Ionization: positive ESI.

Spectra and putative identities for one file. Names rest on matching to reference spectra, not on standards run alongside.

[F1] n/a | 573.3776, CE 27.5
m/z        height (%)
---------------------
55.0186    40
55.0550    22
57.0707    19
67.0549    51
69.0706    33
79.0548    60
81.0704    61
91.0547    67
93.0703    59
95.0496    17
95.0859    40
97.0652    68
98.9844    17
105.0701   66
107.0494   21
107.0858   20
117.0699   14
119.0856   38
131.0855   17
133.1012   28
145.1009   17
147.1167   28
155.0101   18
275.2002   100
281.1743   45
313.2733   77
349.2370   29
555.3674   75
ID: Ion formula C34H53O7+; adduct and structure open.
Fragment ions: 55.0186: C3H3O+; 55.0550: C4H7+; 57.0707: C4H9+; 67.0549: C5H7+; 69.0706: C5H9+; 79.0548: C6H7+; 81.0704: C6H9+; 91.0547: C7H7+; 93.0703: C7H9+; 95.0496: C6H7O+; 95.0859: C7H11+; 97.0652: C6H9O+; 105.0701: C8H9+; 107.0494: C7H7O+; 107.0858: C8H11+; 117.0699: C9H9+; 119.0856: C9H11+; 131.0855: C10H11+; 133.1012: C10H13+; 145.1009: C11H13+; 147.1167: C11H15+; 275.2002: C18H27O2+; 281.1743: C16H25O4+; 313.2733: C19H37O3+; 349.2370: C21H33O4+; 555.3674: C34H51O6+ (H2O lost)

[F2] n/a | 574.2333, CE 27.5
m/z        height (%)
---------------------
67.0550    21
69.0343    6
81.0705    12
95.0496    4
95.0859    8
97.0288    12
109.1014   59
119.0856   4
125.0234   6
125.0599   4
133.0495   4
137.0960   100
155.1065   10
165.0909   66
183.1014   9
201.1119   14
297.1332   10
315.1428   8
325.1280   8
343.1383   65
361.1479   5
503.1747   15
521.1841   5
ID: Ion C22H40NO16+, likely [M+NH4]+ of C22H36O16; structure open.
Fragment ions: 67.0550: C5H7+; 69.0343: C4H5O+; 81.0705: C6H9+; 95.0496: C6H7O+; 95.0859: C7H11+; 97.0288: C5H5O2+; 109.1014: C8H13+; 125.0234: C6H5O3+; 133.0495: C5H9O4+; 137.0960: C9H13O+; 155.1065: C9H15O2+; 165.0909: C10H13O2+; 183.1014: C10H15O3+; 201.1119: C10H17O4+; 297.1332: C15H21O6+; 315.1428: C15H23O7+; 503.1747: C22H31O13+ (H9NO3 lost)

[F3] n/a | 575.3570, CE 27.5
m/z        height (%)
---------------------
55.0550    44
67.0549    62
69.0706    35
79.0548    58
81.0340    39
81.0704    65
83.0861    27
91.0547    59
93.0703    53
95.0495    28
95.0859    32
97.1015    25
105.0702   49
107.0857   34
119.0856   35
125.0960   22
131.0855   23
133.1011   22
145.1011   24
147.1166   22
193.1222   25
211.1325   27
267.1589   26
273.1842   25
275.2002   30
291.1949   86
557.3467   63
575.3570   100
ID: Ion formula C33H51O8+; adduct and structure open.
Fragment ions: 55.0550: C4H7+; 67.0549: C5H7+; 69.0706: C5H9+; 79.0548: C6H7+; 81.0340: C5H5O+; 81.0704: C6H9+; 83.0861: C6H11+; 91.0547: C7H7+; 93.0703: C7H9+; 95.0495: C6H7O+; 95.0859: C7H11+; 97.1015: C7H13+; 105.0702: C8H9+; 107.0857: C8H11+; 119.0856: C9H11+; 125.0960: C8H13O+; 131.0855: C10H11+; 133.1011: C10H13+; 145.1011: C11H13+; 147.1166: C11H15+; 193.1222: C12H17O2+; 211.1325: C12H19O3+; 267.1589: C15H23O4+; 273.1842: C18H25O2+; 275.2002: C18H27O2+; 291.1949: C18H27O3+; 557.3467: C33H49O7+ (H2O lost); 575.3570: C33H51O8+ precursor

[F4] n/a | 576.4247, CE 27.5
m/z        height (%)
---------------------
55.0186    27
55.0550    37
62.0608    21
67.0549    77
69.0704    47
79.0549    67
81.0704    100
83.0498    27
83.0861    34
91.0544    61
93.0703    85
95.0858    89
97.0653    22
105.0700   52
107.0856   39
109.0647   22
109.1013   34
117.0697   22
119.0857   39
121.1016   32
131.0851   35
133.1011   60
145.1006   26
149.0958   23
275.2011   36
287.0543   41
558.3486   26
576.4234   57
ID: Ion formula C34H58NO6+; adduct and structure open.
Fragment ions: 55.0186: C3H3O+; 55.0550: C4H7+; 67.0549: C5H7+; 69.0704: C5H9+; 79.0549: C6H7+; 81.0704: C6H9+; 83.0498: C5H7O+; 83.0861: C6H11+; 91.0544: C7H7+; 93.0703: C7H9+; 95.0858: C7H11+; 97.0653: C6H9O+; 105.0700: C8H9+; 107.0856: C8H11+; 109.0647: C7H9O+; 109.1013: C8H13+; 117.0697: C9H9+; 119.0857: C9H11+; 121.1016: C9H13+; 131.0851: C10H11+; 133.1011: C10H13+; 145.1006: C11H13+; 149.0958: C10H13O+; 275.2011: C18H27O2+; 576.4234: C34H58NO6+ precursor

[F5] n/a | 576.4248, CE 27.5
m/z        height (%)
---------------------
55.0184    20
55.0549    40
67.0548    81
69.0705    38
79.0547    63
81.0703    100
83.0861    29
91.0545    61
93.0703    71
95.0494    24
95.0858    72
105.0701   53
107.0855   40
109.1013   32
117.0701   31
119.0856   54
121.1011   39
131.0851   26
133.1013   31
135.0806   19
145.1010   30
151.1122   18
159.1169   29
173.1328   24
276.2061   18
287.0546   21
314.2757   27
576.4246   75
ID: Ion formula C34H58NO6+; adduct and structure open.
Fragment ions: 55.0184: C3H3O+; 55.0549: C4H7+; 67.0548: C5H7+; 69.0705: C5H9+; 79.0547: C6H7+; 81.0703: C6H9+; 83.0861: C6H11+; 91.0545: C7H7+; 93.0703: C7H9+; 95.0494: C6H7O+; 95.0858: C7H11+; 105.0701: C8H9+; 107.0855: C8H11+; 109.1013: C8H13+; 117.0701: C9H9+; 119.0856: C9H11+; 121.1011: C9H13+; 131.0851: C10H11+; 133.1013: C10H13+; 135.0806: C9H11O+; 145.1010: C11H13+; 151.1122: C10H15O+; 159.1169: C12H15+; 173.1328: C13H17+; 576.4246: C34H58NO6+ precursor

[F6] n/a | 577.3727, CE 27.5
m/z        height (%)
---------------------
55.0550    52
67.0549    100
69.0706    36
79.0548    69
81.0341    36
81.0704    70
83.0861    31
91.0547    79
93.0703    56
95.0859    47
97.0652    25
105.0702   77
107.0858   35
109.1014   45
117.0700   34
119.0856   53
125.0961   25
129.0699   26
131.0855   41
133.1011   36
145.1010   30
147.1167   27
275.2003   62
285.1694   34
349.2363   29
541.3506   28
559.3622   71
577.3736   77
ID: Ion formula C33H53O8+; adduct and structure open.
Fragment ions: 55.0550: C4H7+; 67.0549: C5H7+; 69.0706: C5H9+; 79.0548: C6H7+; 81.0341: C5H5O+; 81.0704: C6H9+; 83.0861: C6H11+; 91.0547: C7H7+; 93.0703: C7H9+; 95.0859: C7H11+; 97.0652: C6H9O+; 105.0702: C8H9+; 107.0858: C8H11+; 109.1014: C8H13+; 117.0700: C9H9+; 119.0856: C9H11+; 125.0961: C8H13O+; 129.0699: C10H9+; 131.0855: C10H11+; 133.1011: C10H13+; 145.1010: C11H13+; 147.1167: C11H15+; 275.2003: C18H27O2+; 285.1694: C15H25O5+; 349.2363: C21H33O4+; 541.3506: C33H49O6+ (2 H2O lost); 559.3622: C33H51O7+ (H2O lost); 577.3736: C33H53O8+ precursor

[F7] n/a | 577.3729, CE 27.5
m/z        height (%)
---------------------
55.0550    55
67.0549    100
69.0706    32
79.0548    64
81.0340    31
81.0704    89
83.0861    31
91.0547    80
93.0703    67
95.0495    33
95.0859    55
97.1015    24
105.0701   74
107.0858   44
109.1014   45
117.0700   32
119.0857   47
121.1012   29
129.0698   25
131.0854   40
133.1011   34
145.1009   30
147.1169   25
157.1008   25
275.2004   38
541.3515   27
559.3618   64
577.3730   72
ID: Ion formula C33H53O8+; adduct and structure open.
Fragment ions: 55.0550: C4H7+; 67.0549: C5H7+; 69.0706: C5H9+; 79.0548: C6H7+; 81.0340: C5H5O+; 81.0704: C6H9+; 83.0861: C6H11+; 91.0547: C7H7+; 93.0703: C7H9+; 95.0495: C6H7O+; 95.0859: C7H11+; 97.1015: C7H13+; 105.0701: C8H9+; 107.0858: C8H11+; 109.1014: C8H13+; 117.0700: C9H9+; 119.0857: C9H11+; 121.1012: C9H13+; 129.0698: C10H9+; 131.0854: C10H11+; 133.1011: C10H13+; 145.1009: C11H13+; 147.1169: C11H15+; 157.1008: C12H13+; 275.2004: C18H27O2+; 541.3515: C33H49O6+ (2 H2O lost); 559.3618: C33H51O7+ (H2O lost); 577.3730: C33H53O8+ precursor

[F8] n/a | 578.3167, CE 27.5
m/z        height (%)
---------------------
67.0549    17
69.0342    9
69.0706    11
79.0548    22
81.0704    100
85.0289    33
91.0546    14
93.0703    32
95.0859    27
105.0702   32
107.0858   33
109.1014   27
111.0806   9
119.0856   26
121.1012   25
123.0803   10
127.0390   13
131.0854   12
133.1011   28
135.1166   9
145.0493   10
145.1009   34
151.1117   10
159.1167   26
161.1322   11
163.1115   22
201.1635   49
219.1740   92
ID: Ion C27H48NO12+, likely [M+NH4]+ of C27H44O12; structure open.
Fragment ions: 67.0549: C5H7+; 69.0342: C4H5O+; 69.0706: C5H9+; 79.0548: C6H7+; 81.0704: C6H9+; 85.0289: C4H5O2+; 91.0546: C7H7+; 93.0703: C7H9+; 95.0859: C7H11+; 105.0702: C8H9+; 107.0858: C8H11+; 109.1014: C8H13+; 111.0806: C7H11O+; 119.0856: C9H11+; 121.1012: C9H13+; 123.0803: C8H11O+; 127.0390: C6H7O3+; 131.0854: C10H11+; 133.1011: C10H13+; 135.1166: C10H15+; 145.0493: C6H9O4+; 145.1009: C11H13+; 151.1117: C10H15O+; 159.1167: C12H15+; 161.1322: C12H17+; 163.1115: C11H15O+; 201.1635: C15H21+; 219.1740: C15H23O+

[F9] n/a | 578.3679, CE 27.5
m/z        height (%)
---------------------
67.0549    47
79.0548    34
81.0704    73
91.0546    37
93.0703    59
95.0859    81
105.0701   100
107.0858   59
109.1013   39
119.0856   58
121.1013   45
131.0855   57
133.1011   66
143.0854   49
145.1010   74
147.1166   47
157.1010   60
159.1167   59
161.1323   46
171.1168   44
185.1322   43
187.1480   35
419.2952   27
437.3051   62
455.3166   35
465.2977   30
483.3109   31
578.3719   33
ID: Ion C32H52NO8+, likely [M+NH4]+ of C32H48O8; structure open.
Fragment ions: 67.0549: C5H7+; 79.0548: C6H7+; 81.0704: C6H9+; 91.0546: C7H7+; 93.0703: C7H9+; 95.0859: C7H11+; 105.0701: C8H9+; 107.0858: C8H11+; 109.1013: C8H13+; 119.0856: C9H11+; 121.1013: C9H13+; 131.0855: C10H11+; 133.1011: C10H13+; 143.0854: C11H11+; 145.1010: C11H13+; 147.1166: C11H15+; 157.1010: C12H13+; 159.1167: C12H15+; 161.1323: C12H17+; 171.1168: C13H15+; 185.1322: C14H17+; 187.1480: C14H19+; 419.2952: C29H39O2+; 437.3051: C29H41O3+; 455.3166: C29H43O4+; 483.3109: C30H43O5+ (C2H9NO3 lost); 578.3719: C32H52NO8+ precursor

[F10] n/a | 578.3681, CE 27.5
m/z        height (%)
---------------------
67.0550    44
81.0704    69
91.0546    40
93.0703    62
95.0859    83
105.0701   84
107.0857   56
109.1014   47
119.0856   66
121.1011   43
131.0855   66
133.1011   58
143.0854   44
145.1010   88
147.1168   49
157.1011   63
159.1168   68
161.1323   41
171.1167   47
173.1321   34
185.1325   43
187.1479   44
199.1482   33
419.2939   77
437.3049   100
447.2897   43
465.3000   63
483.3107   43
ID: Ion C32H52NO8+, likely [M+NH4]+ of C32H48O8; structure open.
Fragment ions: 67.0550: C5H7+; 81.0704: C6H9+; 91.0546: C7H7+; 93.0703: C7H9+; 95.0859: C7H11+; 105.0701: C8H9+; 107.0857: C8H11+; 109.1014: C8H13+; 119.0856: C9H11+; 121.1011: C9H13+; 131.0855: C10H11+; 133.1011: C10H13+; 143.0854: C11H11+; 145.1010: C11H13+; 147.1168: C11H15+; 157.1011: C12H13+; 159.1168: C12H15+; 161.1323: C12H17+; 171.1167: C13H15+; 173.1321: C13H17+; 185.1325: C14H17+; 187.1479: C14H19+; 199.1482: C15H19+; 419.2939: C29H39O2+; 437.3049: C29H41O3+; 447.2897: C30H39O3+; 465.3000: C30H41O4+; 483.3107: C30H43O5+ (C2H9NO3 lost)

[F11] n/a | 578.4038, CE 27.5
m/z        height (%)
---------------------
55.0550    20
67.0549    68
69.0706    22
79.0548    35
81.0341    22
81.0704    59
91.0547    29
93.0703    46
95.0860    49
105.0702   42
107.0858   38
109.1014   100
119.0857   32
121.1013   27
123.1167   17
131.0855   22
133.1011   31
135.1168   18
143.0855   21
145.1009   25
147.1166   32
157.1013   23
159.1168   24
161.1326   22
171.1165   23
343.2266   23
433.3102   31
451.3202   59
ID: Ion C33H56NO7+, likely [M+NH4]+ of C33H52O7; structure open.
Fragment ions: 55.0550: C4H7+; 67.0549: C5H7+; 69.0706: C5H9+; 79.0548: C6H7+; 81.0341: C5H5O+; 81.0704: C6H9+; 91.0547: C7H7+; 93.0703: C7H9+; 95.0860: C7H11+; 105.0702: C8H9+; 107.0858: C8H11+; 109.1014: C8H13+; 119.0857: C9H11+; 121.1013: C9H13+; 123.1167: C9H15+; 131.0855: C10H11+; 133.1011: C10H13+; 135.1168: C10H15+; 143.0855: C11H11+; 145.1009: C11H13+; 147.1166: C11H15+; 157.1013: C12H13+; 159.1168: C12H15+; 161.1326: C12H17+; 171.1165: C13H15+; 343.2266: C22H31O3+; 433.3102: C30H41O2+; 451.3202: C30H43O3+

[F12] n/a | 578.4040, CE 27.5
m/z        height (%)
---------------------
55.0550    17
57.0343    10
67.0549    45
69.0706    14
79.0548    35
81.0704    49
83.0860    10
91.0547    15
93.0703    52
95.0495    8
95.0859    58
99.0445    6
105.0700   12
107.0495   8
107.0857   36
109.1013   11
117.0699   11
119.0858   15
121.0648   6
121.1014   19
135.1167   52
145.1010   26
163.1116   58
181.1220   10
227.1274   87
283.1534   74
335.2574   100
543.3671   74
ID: Ion C33H56NO7+, likely [M+NH4]+ of C33H52O7; structure open.
Fragment ions: 55.0550: C4H7+; 57.0343: C3H5O+; 67.0549: C5H7+; 69.0706: C5H9+; 79.0548: C6H7+; 81.0704: C6H9+; 83.0860: C6H11+; 91.0547: C7H7+; 93.0703: C7H9+; 95.0495: C6H7O+; 95.0859: C7H11+; 99.0445: C5H7O2+; 105.0700: C8H9+; 107.0495: C7H7O+; 107.0857: C8H11+; 109.1013: C8H13+; 117.0699: C9H9+; 119.0858: C9H11+; 121.0648: C8H9O+; 121.1014: C9H13+; 135.1167: C10H15+; 145.1010: C11H13+; 163.1116: C11H15O+; 181.1220: C11H17O2+; 227.1274: C12H19O4+; 283.1534: C15H23O5+; 335.2574: C21H35O3+; 543.3671: C33H51O6+ (H2O + NH3 lost)

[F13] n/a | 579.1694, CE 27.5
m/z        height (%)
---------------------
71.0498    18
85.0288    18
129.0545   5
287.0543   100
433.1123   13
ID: C27H30O14, seen as [M+H]+. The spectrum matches Kaempferitrin, CC1OC(Oc2cc(O)c3c(=O)c(OC4OC(C)C(O)C(O)C4O)c(-c4ccc(O)cc4)oc3c2)C(O)C(O)C1O (MSI level 2). Isomers are not excluded. (Phenylpropanoids and polyketides / Flavonoids).
Fragment ions: 71.0498: C4H7O+; 85.0288: C4H5O2+; 129.0545: C6H9O3+; 287.0543: C15H11O6+; 433.1123: C21H21O10+

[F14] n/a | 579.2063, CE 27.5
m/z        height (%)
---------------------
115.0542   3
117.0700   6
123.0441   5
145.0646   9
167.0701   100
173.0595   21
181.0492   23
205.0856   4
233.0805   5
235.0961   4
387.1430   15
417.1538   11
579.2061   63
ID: Ion formula C28H35O13+; adduct and structure open. Likely class: Lignan glycosides.
Fragment ions: 117.0700: C9H9+; 123.0441: C7H7O2+; 145.0646: C10H9O+; 167.0701: C9H11O3+; 173.0595: C11H9O2+; 181.0492: C9H9O4+; 233.0805: C13H13O4+; 235.0961: C13H15O4+; 387.1430: C21H23O7+; 417.1538: C22H25O8+; 579.2061: C28H35O13+ precursor

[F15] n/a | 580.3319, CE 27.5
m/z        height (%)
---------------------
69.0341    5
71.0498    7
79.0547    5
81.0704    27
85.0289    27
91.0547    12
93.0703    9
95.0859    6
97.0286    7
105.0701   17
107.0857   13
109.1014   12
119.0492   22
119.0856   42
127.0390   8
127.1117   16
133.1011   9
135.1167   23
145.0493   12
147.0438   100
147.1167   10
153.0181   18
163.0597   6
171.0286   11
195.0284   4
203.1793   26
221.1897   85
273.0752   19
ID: Ion C27H50NO12+, likely [M+NH4]+ of C27H46O12; structure open.
Fragment ions: 69.0341: C4H5O+; 71.0498: C4H7O+; 79.0547: C6H7+; 81.0704: C6H9+; 85.0289: C4H5O2+; 91.0547: C7H7+; 93.0703: C7H9+; 95.0859: C7H11+; 97.0286: C5H5O2+; 105.0701: C8H9+; 107.0857: C8H11+; 109.1014: C8H13+; 119.0492: C8H7O+; 119.0856: C9H11+; 127.0390: C6H7O3+; 127.1117: C8H15O+; 133.1011: C10H13+; 135.1167: C10H15+; 145.0493: C6H9O4+; 147.0438: C9H7O2+; 147.1167: C11H15+; 153.0181: C7H5O4+; 163.0597: C6H11O5+; 171.0286: C7H7O5+; 195.0284: C9H7O5+; 203.1793: C15H23+; 221.1897: C15H25O+; 273.0752: C15H13O5+

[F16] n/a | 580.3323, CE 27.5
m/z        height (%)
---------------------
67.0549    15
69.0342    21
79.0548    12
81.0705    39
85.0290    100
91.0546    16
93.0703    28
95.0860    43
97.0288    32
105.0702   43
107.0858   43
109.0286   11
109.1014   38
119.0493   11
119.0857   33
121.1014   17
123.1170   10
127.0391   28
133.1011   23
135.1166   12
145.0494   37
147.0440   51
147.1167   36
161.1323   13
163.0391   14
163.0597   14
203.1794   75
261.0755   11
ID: Ion C27H50NO12+, likely [M+NH4]+ of C27H46O12; structure open.
Fragment ions: 67.0549: C5H7+; 69.0342: C4H5O+; 79.0548: C6H7+; 81.0705: C6H9+; 85.0290: C4H5O2+; 91.0546: C7H7+; 93.0703: C7H9+; 95.0860: C7H11+; 97.0288: C5H5O2+; 105.0702: C8H9+; 107.0858: C8H11+; 109.0286: C6H5O2+; 109.1014: C8H13+; 119.0493: C8H7O+; 119.0857: C9H11+; 121.1014: C9H13+; 123.1170: C9H15+; 127.0391: C6H7O3+; 133.1011: C10H13+; 135.1166: C10H15+; 145.0494: C6H9O4+; 147.0440: C9H7O2+; 147.1167: C11H15+; 161.1323: C12H17+; 163.0391: C9H7O3+; 163.0597: C6H11O5+; 203.1794: C15H23+; 261.0755: C14H13O5+

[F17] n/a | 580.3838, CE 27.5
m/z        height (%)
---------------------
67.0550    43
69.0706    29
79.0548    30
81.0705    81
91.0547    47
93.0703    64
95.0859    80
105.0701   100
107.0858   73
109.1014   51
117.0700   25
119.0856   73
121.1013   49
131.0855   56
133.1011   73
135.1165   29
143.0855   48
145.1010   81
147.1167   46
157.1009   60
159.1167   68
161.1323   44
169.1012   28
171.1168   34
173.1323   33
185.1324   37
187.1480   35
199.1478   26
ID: Ion C32H54NO8+, likely [M+NH4]+ of C32H50O8; structure open.
Fragment ions: 67.0550: C5H7+; 69.0706: C5H9+; 79.0548: C6H7+; 81.0705: C6H9+; 91.0547: C7H7+; 93.0703: C7H9+; 95.0859: C7H11+; 105.0701: C8H9+; 107.0858: C8H11+; 109.1014: C8H13+; 117.0700: C9H9+; 119.0856: C9H11+; 121.1013: C9H13+; 131.0855: C10H11+; 133.1011: C10H13+; 135.1165: C10H15+; 143.0855: C11H11+; 145.1010: C11H13+; 147.1167: C11H15+; 157.1009: C12H13+; 159.1167: C12H15+; 161.1323: C12H17+; 169.1012: C13H13+; 171.1168: C13H15+; 173.1323: C13H17+; 185.1324: C14H17+; 187.1480: C14H19+; 199.1478: C15H19+

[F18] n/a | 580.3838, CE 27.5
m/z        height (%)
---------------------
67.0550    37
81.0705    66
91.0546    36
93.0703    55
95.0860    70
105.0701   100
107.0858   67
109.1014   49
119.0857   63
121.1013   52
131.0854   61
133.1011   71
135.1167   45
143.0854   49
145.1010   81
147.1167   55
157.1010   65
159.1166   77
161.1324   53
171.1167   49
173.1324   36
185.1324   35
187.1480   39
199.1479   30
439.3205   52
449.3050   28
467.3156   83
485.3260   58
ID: Ion C32H54NO8+, likely [M+NH4]+ of C32H50O8; structure open.
Fragment ions: 67.0550: C5H7+; 81.0705: C6H9+; 91.0546: C7H7+; 93.0703: C7H9+; 95.0860: C7H11+; 105.0701: C8H9+; 107.0858: C8H11+; 109.1014: C8H13+; 119.0857: C9H11+; 121.1013: C9H13+; 131.0854: C10H11+; 133.1011: C10H13+; 135.1167: C10H15+; 143.0854: C11H11+; 145.1010: C11H13+; 147.1167: C11H15+; 157.1010: C12H13+; 159.1166: C12H15+; 161.1324: C12H17+; 171.1167: C13H15+; 173.1324: C13H17+; 185.1324: C14H17+; 187.1480: C14H19+; 199.1479: C15H19+; 439.3205: C29H43O3+; 449.3050: C30H41O3+; 467.3156: C30H43O4+; 485.3260: C30H45O5+ (C2H9NO3 lost)

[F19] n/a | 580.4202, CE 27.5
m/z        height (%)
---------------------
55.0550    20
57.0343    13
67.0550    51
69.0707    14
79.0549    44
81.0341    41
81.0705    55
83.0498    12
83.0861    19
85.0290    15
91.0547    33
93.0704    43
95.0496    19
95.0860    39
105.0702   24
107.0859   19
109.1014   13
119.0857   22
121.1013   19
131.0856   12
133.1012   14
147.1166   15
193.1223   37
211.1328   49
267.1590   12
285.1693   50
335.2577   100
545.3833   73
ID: Ion C33H58NO7+, likely [M+NH4]+ of C33H54O7; structure open.
Fragment ions: 55.0550: C4H7+; 57.0343: C3H5O+; 67.0550: C5H7+; 69.0707: C5H9+; 79.0549: C6H7+; 81.0341: C5H5O+; 81.0705: C6H9+; 83.0498: C5H7O+; 83.0861: C6H11+; 85.0290: C4H5O2+; 91.0547: C7H7+; 93.0704: C7H9+; 95.0496: C6H7O+; 95.0860: C7H11+; 105.0702: C8H9+; 107.0859: C8H11+; 109.1014: C8H13+; 119.0857: C9H11+; 121.1013: C9H13+; 131.0856: C10H11+; 133.1012: C10H13+; 147.1166: C11H15+; 193.1223: C12H17O2+; 211.1328: C12H19O3+; 267.1590: C15H23O4+; 285.1693: C15H25O5+; 335.2577: C21H35O3+; 545.3833: C33H53O6+ (H2O + NH3 lost)

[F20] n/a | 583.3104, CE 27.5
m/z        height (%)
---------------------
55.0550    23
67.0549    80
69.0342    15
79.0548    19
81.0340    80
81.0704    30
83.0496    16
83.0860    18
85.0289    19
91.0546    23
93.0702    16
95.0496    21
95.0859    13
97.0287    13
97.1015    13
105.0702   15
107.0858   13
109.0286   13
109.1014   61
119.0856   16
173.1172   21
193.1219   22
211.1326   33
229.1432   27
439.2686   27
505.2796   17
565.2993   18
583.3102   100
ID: Ion formula C30H47O11+; adduct and structure open.
Fragment ions: 55.0550: C4H7+; 67.0549: C5H7+; 69.0342: C4H5O+; 79.0548: C6H7+; 81.0340: C5H5O+; 81.0704: C6H9+; 83.0496: C5H7O+; 83.0860: C6H11+; 85.0289: C4H5O2+; 91.0546: C7H7+; 93.0702: C7H9+; 95.0496: C6H7O+; 95.0859: C7H11+; 97.0287: C5H5O2+; 97.1015: C7H13+; 105.0702: C8H9+; 107.0858: C8H11+; 109.0286: C6H5O2+; 109.1014: C8H13+; 119.0856: C9H11+; 173.1172: C9H17O3+; 193.1219: C12H17O2+; 211.1326: C12H19O3+; 229.1432: C12H21O4+; 439.2686: C24H39O7+; 505.2796: C28H41O8+ (C2H6O3 lost); 565.2993: C30H45O10+ (H2O lost); 583.3102: C30H47O11+ precursor

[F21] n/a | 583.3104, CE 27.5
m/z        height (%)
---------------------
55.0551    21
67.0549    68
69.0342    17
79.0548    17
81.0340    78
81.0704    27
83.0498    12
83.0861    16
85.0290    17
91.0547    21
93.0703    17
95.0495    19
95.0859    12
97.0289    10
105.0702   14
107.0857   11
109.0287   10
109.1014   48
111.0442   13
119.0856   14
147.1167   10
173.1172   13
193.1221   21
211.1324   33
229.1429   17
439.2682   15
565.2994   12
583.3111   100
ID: Ion formula C30H47O11+; adduct and structure open.
Fragment ions: 55.0551: C4H7+; 67.0549: C5H7+; 69.0342: C4H5O+; 79.0548: C6H7+; 81.0340: C5H5O+; 81.0704: C6H9+; 83.0498: C5H7O+; 83.0861: C6H11+; 85.0290: C4H5O2+; 91.0547: C7H7+; 93.0703: C7H9+; 95.0495: C6H7O+; 95.0859: C7H11+; 97.0289: C5H5O2+; 105.0702: C8H9+; 107.0857: C8H11+; 109.0287: C6H5O2+; 109.1014: C8H13+; 111.0442: C6H7O2+; 119.0856: C9H11+; 147.1167: C11H15+; 173.1172: C9H17O3+; 193.1221: C12H17O2+; 211.1324: C12H19O3+; 229.1429: C12H21O4+; 439.2682: C24H39O7+; 565.2994: C30H45O10+ (H2O lost); 583.3111: C30H47O11+ precursor

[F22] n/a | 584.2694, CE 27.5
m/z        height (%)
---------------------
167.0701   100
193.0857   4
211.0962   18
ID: Ion C28H42NO12+, likely [M+NH4]+ of C28H38O12; structure open.
Fragment ions: 167.0701: C9H11O3+; 193.0857: C11H13O3+; 211.0962: C11H15O4+
